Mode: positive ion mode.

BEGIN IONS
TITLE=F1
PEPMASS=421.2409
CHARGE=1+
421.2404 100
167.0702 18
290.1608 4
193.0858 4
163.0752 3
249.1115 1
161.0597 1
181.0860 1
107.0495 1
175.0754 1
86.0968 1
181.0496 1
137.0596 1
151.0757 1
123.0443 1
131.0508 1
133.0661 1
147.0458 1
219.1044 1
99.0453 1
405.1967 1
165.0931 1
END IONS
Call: Ion C18H38NaO9+, likely [M+Na]+ of C18H38O9; structure open. Another ion of the same compound would help confirm this. (p = 0.91). Observed at 2.4 min.
Peak assignments: 107.0495 = C7H7O+; 123.0443 = C7H7O2+; 137.0596 = C8H9O2+; 151.0757 = C9H11O2+; 161.0597 = C10H9O2+; 163.0752 = C10H11O2+; 167.0702 = C9H11O3+; 175.0754 = C11H11O2+; 181.0496 = C9H9O4+; 181.0860 = C10H13O3+; 193.0858 = C11H13O3+; 421.2404 = C18H38NaO9+ precursor

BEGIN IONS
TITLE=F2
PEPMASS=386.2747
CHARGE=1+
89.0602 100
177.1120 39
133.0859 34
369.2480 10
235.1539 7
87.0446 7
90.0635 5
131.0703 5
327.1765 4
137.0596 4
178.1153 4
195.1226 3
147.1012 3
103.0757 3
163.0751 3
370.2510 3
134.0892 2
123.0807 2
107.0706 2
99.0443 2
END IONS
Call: Ion C17H40NO8+, likely [M+NH4]+ of C17H36O8; structure open. Class: Organooxygen compounds. (p = 0.97). Observed at 2.6 min.
Candidates for C17H36O8 [M+NH4]+, with the chance of each: CC(O)COC(C)COC(C)COCCOCCOCCOCCO (in silico) 0.07; CC(CO)OCC(C)OCC(C)OCCOCCOCCOCCO (in silico) 0.06; not listed 0.87
Peak assignments: 87.0446 = C4H7O2+; 89.0602 = C4H9O2+; 131.0703 = C6H11O3+; 137.0596 = C8H9O2+; 177.1120 = C8H17O4+; 369.2480 = C17H37O8+

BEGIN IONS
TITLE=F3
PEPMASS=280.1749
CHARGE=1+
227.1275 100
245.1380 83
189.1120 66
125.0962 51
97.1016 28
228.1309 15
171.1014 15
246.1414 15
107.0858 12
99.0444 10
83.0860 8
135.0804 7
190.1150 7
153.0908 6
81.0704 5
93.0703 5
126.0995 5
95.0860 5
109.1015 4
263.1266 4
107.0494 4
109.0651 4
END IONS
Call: Ion C12H26NO6+, likely [M+NH4]+ of C12H22O6; structure open. (p = 0.98). Observed at 2.7 min.
Peak assignments: 81.0704 = C6H9+; 83.0860 = C6H11+; 93.0703 = C7H9+; 95.0860 = C7H11+; 97.1016 = C7H13+; 99.0444 = C5H7O2+; 107.0494 = C7H7O+; 107.0858 = C8H11+; 109.0651 = C7H9O+; 109.1015 = C8H13+; 125.0962 = C8H13O+; 135.0804 = C9H11O+; 153.0908 = C9H13O2+; 171.1014 = C9H15O3+; 189.1120 = C9H17O4+; 227.1275 = C12H19O4+; 245.1380 = C12H21O5+

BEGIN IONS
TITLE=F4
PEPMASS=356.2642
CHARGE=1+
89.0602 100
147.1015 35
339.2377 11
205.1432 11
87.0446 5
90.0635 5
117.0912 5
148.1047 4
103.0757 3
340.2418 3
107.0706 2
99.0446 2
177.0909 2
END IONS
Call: Ion C16H38NO7+, likely [M+NH4]+ of C16H34O7; structure open. Class: Organooxygen compounds. (p = 0.98). Observed at 2.7 min.
Peak assignments: 87.0446 = C4H7O2+; 89.0602 = C4H9O2+; 117.0912 = C6H13O2+; 147.1015 = C7H15O3+; 339.2377 = C16H35O7+

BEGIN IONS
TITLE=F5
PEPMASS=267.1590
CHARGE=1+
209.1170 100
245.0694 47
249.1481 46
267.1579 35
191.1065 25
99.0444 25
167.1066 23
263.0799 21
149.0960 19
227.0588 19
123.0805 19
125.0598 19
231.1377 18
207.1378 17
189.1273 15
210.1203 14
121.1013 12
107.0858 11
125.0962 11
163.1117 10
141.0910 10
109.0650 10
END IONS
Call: Composition C15H23O4+; not identified further. (p = 1.00). Observed at 2.8 min.
Peak assignments: 99.0444 = C5H7O2+; 107.0858 = C8H11+; 109.0650 = C7H9O+; 121.1013 = C9H13+; 123.0805 = C8H11O+; 125.0598 = C7H9O2+; 125.0962 = C8H13O+; 141.0910 = C8H13O2+; 149.0960 = C10H13O+; 163.1117 = C11H15O+; 167.1066 = C10H15O2+; 189.1273 = C13H17O+; 191.1065 = C12H15O2+; 207.1378 = C13H19O2+; 209.1170 = C12H17O3+; 231.1377 = C15H19O2+; 249.1481 = C15H21O3+; 267.1579 = C15H23O4+ precursor

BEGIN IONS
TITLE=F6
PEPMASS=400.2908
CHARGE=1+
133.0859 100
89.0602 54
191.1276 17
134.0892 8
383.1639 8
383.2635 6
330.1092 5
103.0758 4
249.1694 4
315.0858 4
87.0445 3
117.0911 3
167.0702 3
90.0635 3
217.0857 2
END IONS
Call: Ion C18H42NO8+, likely [M+NH4]+ of C18H38O8; structure open. Class: Organooxygen compounds. (p = 0.96). Observed at 2.8 min.
Candidates for C18H38O8 [M+NH4]+, with the chance of each: CC(O)COC(C)COC(C)COC(C)COCCOCCOCCO (in silico) 0.07; CC(CO)OCC(C)OCC(C)OCC(C)OCCOCCOCCO (in silico) 0.06; not listed 0.87
Peak assignments: 89.0602 = C4H9O2+; 191.1276 = C9H19O4+; 383.2635 = C18H39O8+

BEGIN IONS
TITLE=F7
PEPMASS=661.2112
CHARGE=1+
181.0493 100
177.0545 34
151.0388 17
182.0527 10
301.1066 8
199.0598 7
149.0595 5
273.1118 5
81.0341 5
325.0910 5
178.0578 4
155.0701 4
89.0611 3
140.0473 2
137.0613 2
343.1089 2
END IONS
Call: Composition C32H37O15+; not identified further. (p = 0.98). Observed at 2.9 min.
Peak assignments: 81.0341 = C5H5O+; 149.0595 = C9H9O2+; 151.0388 = C8H7O3+; 177.0545 = C10H9O3+; 181.0493 = C9H9O4+; 199.0598 = C9H11O5+; 273.1118 = C16H17O4+; 301.1066 = C17H17O5+; 325.0910 = C15H17O8+

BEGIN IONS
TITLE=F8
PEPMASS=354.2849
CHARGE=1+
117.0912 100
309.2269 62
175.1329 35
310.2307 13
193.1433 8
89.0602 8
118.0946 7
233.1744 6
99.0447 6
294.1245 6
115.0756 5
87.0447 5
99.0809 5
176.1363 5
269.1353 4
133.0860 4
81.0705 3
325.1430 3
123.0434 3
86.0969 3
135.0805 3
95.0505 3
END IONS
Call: Ion C17H40NO6+, likely [M+NH4]+ of C17H36O6; structure open. (p = 0.92). Observed at 2.9 min.
Candidates for C17H36O6 [M+NH4]+, with the chance of each: CCOCC(C)OCC(C)OCC(C)OCC(C)OCC(C)O 0.17; CCOC(C)COC(C)COC(C)COC(C)COC(C)CO 0.05; not listed 0.78
Peak assignments: 87.0447 = C4H7O2+; 89.0602 = C4H9O2+; 99.0447 = C5H7O2+; 99.0809 = C6H11O+; 115.0756 = C6H11O2+; 117.0912 = C6H13O2+; 175.1329 = C9H19O3+; 193.1433 = C9H21O4+; 309.2269 = C15H33O6+

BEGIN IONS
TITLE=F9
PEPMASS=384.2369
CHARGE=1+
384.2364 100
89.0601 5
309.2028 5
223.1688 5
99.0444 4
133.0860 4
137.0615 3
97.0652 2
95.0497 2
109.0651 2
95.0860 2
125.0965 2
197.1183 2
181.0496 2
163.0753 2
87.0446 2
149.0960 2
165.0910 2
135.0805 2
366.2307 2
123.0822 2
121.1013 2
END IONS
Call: Composition C20H34NO6+; not identified further. (p = 0.96). Observed at 2.9 min.
Peak assignments: 87.0446 = C4H7O2+; 89.0601 = C4H9O2+; 95.0497 = C6H7O+; 95.0860 = C7H11+; 97.0652 = C6H9O+; 99.0444 = C5H7O2+; 109.0651 = C7H9O+; 121.1013 = C9H13+; 125.0965 = C8H13O+; 135.0805 = C9H11O+; 149.0960 = C10H13O+; 163.0753 = C10H11O2+; 165.0910 = C10H13O2+; 181.0496 = C9H9O4+; 197.1183 = C11H17O3+; 223.1688 = C14H23O2+; 384.2364 = C20H34NO6+ precursor

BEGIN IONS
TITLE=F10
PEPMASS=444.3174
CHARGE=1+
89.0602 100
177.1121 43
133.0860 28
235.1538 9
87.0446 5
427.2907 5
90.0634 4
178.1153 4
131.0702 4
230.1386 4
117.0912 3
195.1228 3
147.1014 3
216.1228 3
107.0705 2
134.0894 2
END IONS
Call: Ion C20H46NO9+, likely [M+NH4]+ of C20H42O9; structure open. Class: Organooxygen compounds. (p = 0.98). Observed at 2.9 min.
Candidates for C20H42O9 [M+NH4]+, with the chance of each: CC(O)COC(C)COC(C)COC(C)COCCOCCOCCOCCO (in silico) 0.12; CC(CO)OCC(C)OCC(C)OCC(C)OCCOCCOCCOCCO (in silico) 0.09; not listed 0.79
Peak assignments: 87.0446 = C4H7O2+; 89.0602 = C4H9O2+; 131.0702 = C6H11O3+; 177.1121 = C8H17O4+; 235.1538 = C11H23O5+; 427.2907 = C20H43O9+

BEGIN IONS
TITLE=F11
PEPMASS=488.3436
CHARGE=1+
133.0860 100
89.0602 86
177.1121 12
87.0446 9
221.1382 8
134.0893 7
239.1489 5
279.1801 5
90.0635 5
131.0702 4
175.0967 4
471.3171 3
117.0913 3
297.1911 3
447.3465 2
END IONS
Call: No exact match. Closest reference: undecaethylene glycol, OCCOCCOCCOCCOCCOCCOCCOCCOCCOCCOCCO ([M+NH4]+ 520.3328), shifted by -31.9898 (-O2). Formula C22H46O10, [M+NH4]+. Reads as two oxygens fewer. Observed at 3.0 min.
Peak assignments: 87.0446 = C4H7O2+; 89.0602 = C4H9O2+; 131.0702 = C6H11O3+; 175.0967 = C8H15O4+; 177.1121 = C8H17O4+; 221.1382 = C10H21O5+; 239.1489 = C10H23O6+; 471.3171 = C22H47O10+

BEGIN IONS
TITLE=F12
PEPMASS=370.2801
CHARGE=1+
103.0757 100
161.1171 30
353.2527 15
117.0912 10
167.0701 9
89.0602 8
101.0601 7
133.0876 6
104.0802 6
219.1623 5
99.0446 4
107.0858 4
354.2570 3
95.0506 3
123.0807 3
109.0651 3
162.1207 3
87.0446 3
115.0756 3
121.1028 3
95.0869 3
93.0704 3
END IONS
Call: Ion C17H40NO7+, likely [M+NH4]+ of C17H36O7; structure open. Class: Organooxygen compounds. (p = 0.90). Observed at 3.0 min.
Candidates for C17H36O7 [M+NH4]+, with the chance of each: CC(O)COC(C)COC(C)COC(C)COC(C)COCCO (in silico) 0.07; OCCCOCCCOCCCOCCCOCCOCCCO (in silico) 0.03; not listed 0.90
Peak assignments: 89.0602 = C4H9O2+; 99.0446 = C5H7O2+; 101.0601 = C5H9O2+; 103.0757 = C5H11O2+; 117.0912 = C6H13O2+; 161.1171 = C8H17O3+; 167.0701 = C9H11O3+; 353.2527 = C17H37O7+

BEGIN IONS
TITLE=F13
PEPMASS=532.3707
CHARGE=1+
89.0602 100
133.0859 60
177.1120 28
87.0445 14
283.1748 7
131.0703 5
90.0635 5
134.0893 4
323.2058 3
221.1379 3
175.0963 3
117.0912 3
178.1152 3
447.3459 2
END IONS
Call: Ion C24H54NO11+, likely [M+NH4]+ of C24H50O11; structure open. Class: Organooxygen compounds. (p = 0.95). Observed at 3.1 min.
Candidates for C24H50O11 [M+NH4]+, with the chance of each: CC(CO)OCC(C)OCC(C)OCC(C)OCCOCCOCCOCCOCCOCCO (in silico) 0.08; CCCCOCCOCCOCCOCCOCCOCCOCCOCCOCCOCCO 0.08; CCC(C)OCCOCCOCCOCCOCCOCCOCCOCCOCCOCCO 0.04; not listed 0.80
Peak assignments: 87.0445 = C4H7O2+; 89.0602 = C4H9O2+; 131.0703 = C6H11O3+; 177.1120 = C8H17O4+; 283.1748 = C12H27O7+

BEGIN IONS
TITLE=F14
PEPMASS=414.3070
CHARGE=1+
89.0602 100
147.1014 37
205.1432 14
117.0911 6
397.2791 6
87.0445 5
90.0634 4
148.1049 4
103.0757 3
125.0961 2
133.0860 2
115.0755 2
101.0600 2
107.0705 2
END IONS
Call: Ion C19H44NO8+, likely [M+NH4]+ of C19H40O8; structure open. Class: Organooxygen compounds. (p = 0.95). Observed at 3.1 min.
Peak assignments: 87.0445 = C4H7O2+; 89.0602 = C4H9O2+; 117.0911 = C6H13O2+; 147.1014 = C7H15O3+; 205.1432 = C10H21O4+; 397.2791 = C19H41O8+

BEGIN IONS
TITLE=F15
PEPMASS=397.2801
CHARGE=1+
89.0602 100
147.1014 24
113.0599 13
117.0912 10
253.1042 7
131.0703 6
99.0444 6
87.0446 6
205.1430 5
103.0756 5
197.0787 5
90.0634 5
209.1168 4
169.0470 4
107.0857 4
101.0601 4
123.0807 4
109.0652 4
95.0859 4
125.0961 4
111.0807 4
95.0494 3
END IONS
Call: Composition C19H41O8+; not identified further. Another ion of the same compound would help confirm this. (p = 0.92). Observed at 3.1 min.
Peak assignments: 87.0446 = C4H7O2+; 89.0602 = C4H9O2+; 99.0444 = C5H7O2+; 103.0756 = C5H11O2+; 113.0599 = C6H9O2+; 117.0912 = C6H13O2+; 131.0703 = C6H11O3+; 147.1014 = C7H15O3+; 205.1430 = C10H21O4+; 209.1168 = C12H17O3+

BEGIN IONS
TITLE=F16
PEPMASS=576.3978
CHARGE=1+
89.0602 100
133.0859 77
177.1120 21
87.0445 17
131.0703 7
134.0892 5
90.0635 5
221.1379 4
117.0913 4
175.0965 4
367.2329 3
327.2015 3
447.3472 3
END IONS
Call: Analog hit: undecaethylene glycol | OCCOCCOCCOCCOCCOCCOCCOCCOCCOCCOCCO | [M+NH4]+ | delta +56.0626 | +C4H8. Likely C26H54O12, observed as [M+NH4]+. The formula is firmer than the structure. Observed at 3.1 min.
Peak assignments: 87.0445 = C4H7O2+; 89.0602 = C4H9O2+; 131.0703 = C6H11O3+; 175.0965 = C8H15O4+; 177.1120 = C8H17O4+; 221.1379 = C10H21O5+; 327.2015 = C14H31O8+

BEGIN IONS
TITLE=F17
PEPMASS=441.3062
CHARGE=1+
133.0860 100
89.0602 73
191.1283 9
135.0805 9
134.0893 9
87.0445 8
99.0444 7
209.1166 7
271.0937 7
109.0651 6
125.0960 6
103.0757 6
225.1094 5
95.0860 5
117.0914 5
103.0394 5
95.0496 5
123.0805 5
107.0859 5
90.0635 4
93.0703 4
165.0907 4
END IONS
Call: Composition C21H45O9+; not identified further. Another ion of the same compound would help confirm this. (p = 0.93). Observed at 3.2 min.
Peak assignments: 87.0445 = C4H7O2+; 89.0602 = C4H9O2+; 93.0703 = C7H9+; 95.0496 = C6H7O+; 95.0860 = C7H11+; 99.0444 = C5H7O2+; 103.0394 = C4H7O3+; 103.0757 = C5H11O2+; 107.0859 = C8H11+; 109.0651 = C7H9O+; 117.0914 = C6H13O2+; 123.0805 = C8H11O+; 125.0960 = C8H13O+; 135.0805 = C9H11O+; 165.0907 = C10H13O2+; 191.1283 = C9H19O4+; 209.1166 = C12H17O3+

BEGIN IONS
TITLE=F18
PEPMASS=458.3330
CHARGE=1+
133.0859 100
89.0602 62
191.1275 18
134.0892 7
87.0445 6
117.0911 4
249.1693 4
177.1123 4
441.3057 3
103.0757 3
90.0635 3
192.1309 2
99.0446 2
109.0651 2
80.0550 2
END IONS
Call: Ion C21H48NO9+, likely [M+NH4]+ of C21H44O9; structure open. Class: Organooxygen compounds. (p = 0.94). Observed at 3.2 min.
Candidates for C21H44O9 [M+NH4]+, with the chance of each: CC(CO)OCC(C)OCC(C)OCC(C)OCC(C)OCCOCCOCCO (in silico) 0.09; CC(O)COC(C)COC(C)COC(C)COC(C)COCCOCCOCCO (in silico) 0.04; not listed 0.87
Peak assignments: 87.0445 = C4H7O2+; 89.0602 = C4H9O2+; 117.0911 = C6H13O2+; 191.1275 = C9H19O4+

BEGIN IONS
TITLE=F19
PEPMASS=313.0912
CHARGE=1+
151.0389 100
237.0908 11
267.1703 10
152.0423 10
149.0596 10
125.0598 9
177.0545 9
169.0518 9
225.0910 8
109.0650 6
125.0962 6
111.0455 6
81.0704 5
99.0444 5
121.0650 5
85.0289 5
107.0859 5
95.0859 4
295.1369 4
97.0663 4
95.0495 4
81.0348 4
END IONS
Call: Composition C14H17O8+; not identified further. (p = 0.98). Observed at 3.2 min.
Peak assignments: 81.0704 = C6H9+; 85.0289 = C4H5O2+; 95.0495 = C6H7O+; 95.0859 = C7H11+; 99.0444 = C5H7O2+; 107.0859 = C8H11+; 109.0650 = C7H9O+; 121.0650 = C8H9O+; 125.0598 = C7H9O2+; 125.0962 = C8H13O+; 149.0596 = C9H9O2+; 151.0389 = C8H7O3+; 177.0545 = C10H9O3+

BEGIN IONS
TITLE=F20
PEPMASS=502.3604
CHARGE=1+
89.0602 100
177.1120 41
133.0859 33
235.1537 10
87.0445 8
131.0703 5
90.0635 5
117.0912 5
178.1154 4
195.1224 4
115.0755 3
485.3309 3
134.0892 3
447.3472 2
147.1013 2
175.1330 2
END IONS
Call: Ion C23H52NO10+, likely [M+NH4]+ of C23H48O10; structure open. Class: Organooxygen compounds. (p = 0.91). Observed at 3.2 min.
Candidates for C23H48O10 [M+NH4]+, with the chance of each: CC(CO)OCC(C)OCC(C)OCC(C)OCC(C)OCCOCCOCCOCCO (in silico) 0.09; CC(O)COC(C)COC(C)COC(C)COC(C)COCCOCCOCCOCCO (in silico) 0.08; not listed 0.83
Peak assignments: 87.0445 = C4H7O2+; 89.0602 = C4H9O2+; 117.0912 = C6H13O2+; 131.0703 = C6H11O3+; 177.1120 = C8H17O4+; 235.1537 = C11H23O5+

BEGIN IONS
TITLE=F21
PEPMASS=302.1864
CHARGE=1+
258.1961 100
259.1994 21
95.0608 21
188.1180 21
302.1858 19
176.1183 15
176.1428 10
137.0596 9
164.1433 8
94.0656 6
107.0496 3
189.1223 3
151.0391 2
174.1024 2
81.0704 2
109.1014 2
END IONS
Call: Ion C17H24N3O2+; neutral C17H23N3O2, RDBE 8; structure open. Observed at 3.3 min.
Peak assignments: 94.0656 = C6H8N+; 95.0608 = C5H7N2+; 137.0596 = C8H9O2+; 164.1433 = C11H18N+; 176.1183 = C10H14N3+; 176.1428 = C12H18N+; 188.1180 = C11H14N3+; 258.1961 = C16H24N3+; 302.1858 = C17H24N3O2+ precursor

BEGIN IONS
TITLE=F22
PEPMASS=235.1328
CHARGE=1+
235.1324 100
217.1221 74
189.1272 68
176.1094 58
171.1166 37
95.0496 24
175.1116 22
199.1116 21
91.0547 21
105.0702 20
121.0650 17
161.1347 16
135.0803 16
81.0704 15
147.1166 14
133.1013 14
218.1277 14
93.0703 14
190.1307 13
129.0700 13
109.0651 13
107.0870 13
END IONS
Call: Composition C14H19O3+; not identified further. Possibly formed in the source. (p = 1.00). Observed at 3.4 min.
Peak assignments: 81.0704 = C6H9+; 91.0547 = C7H7+; 93.0703 = C7H9+; 95.0496 = C6H7O+; 105.0702 = C8H9+; 109.0651 = C7H9O+; 121.0650 = C8H9O+; 129.0700 = C10H9+; 135.0803 = C9H11O+; 147.1166 = C11H15+; 171.1166 = C13H15+; 175.1116 = C12H15O+; 189.1272 = C13H17O+; 199.1116 = C14H15O+; 217.1221 = C14H17O2+; 235.1324 = C14H19O3+ precursor

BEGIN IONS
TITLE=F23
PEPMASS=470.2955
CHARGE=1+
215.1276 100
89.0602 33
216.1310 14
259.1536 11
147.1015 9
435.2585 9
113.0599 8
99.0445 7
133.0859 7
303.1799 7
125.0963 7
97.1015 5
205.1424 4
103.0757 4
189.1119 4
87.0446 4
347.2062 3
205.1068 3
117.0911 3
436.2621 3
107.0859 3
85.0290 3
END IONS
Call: Ion C21H44NO10+, likely [M+NH4]+ of C21H40O10; structure open. (p = 0.93). Observed at 3.4 min.
Candidates for C21H40O10 [M+NH4]+, with the chance of each: O=C(O)CCCCCCCC(=O)OCCOCCOCCOCCOCCOCCO (in silico) 0.19; not listed 0.81
Peak assignments: 89.0602 = C4H9O2+; 97.1015 = C7H13+; 99.0445 = C5H7O2+; 113.0599 = C6H9O2+; 125.0963 = C8H13O+; 147.1015 = C7H15O3+; 215.1276 = C11H19O4+; 435.2585 = C21H39O9+

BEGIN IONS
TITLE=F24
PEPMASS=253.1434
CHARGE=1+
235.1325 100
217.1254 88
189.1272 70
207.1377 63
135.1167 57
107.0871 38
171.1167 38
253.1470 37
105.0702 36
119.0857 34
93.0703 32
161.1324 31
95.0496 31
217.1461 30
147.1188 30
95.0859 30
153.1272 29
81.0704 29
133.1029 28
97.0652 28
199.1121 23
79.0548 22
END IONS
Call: Ion C14H21O4+, likely [M+H]+ of C14H20O4; structure open. (p = 0.92). Observed at 3.4 min.
Peak assignments: 79.0548 = C6H7+; 81.0704 = C6H9+; 93.0703 = C7H9+; 95.0496 = C6H7O+; 95.0859 = C7H11+; 97.0652 = C6H9O+; 105.0702 = C8H9+; 119.0857 = C9H11+; 135.1167 = C10H15+; 153.1272 = C10H17O+; 161.1324 = C12H17+; 171.1167 = C13H15+; 189.1272 = C13H17O+; 199.1121 = C14H15O+; 207.1377 = C13H19O2+; 235.1325 = C14H19O3+

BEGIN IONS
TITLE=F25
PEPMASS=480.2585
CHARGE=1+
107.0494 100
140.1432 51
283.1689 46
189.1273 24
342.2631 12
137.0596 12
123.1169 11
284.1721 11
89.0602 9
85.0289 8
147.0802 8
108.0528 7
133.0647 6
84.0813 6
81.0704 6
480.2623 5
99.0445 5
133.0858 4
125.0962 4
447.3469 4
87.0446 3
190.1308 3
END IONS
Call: Composition C25H38NO8+; not identified further. Class: Diarylheptanoids. (p = 1.00). Observed at 3.4 min.
Peak assignments: 81.0704 = C6H9+; 85.0289 = C4H5O2+; 89.0602 = C4H9O2+; 99.0445 = C5H7O2+; 107.0494 = C7H7O+; 123.1169 = C9H15+; 125.0962 = C8H13O+; 133.0647 = C9H9O+; 137.0596 = C8H9O2+; 147.0802 = C10H11O+; 189.1273 = C13H17O+; 283.1689 = C19H23O2+; 480.2623 = C25H38NO8+ precursor

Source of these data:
Source given for the study: environmental samples
Acquired on: Q Exactive
Run details: material: surface swab; setting: roommates apartment; extract: 50% ethanol swab
Dataset: MS Human Habitat Group 4
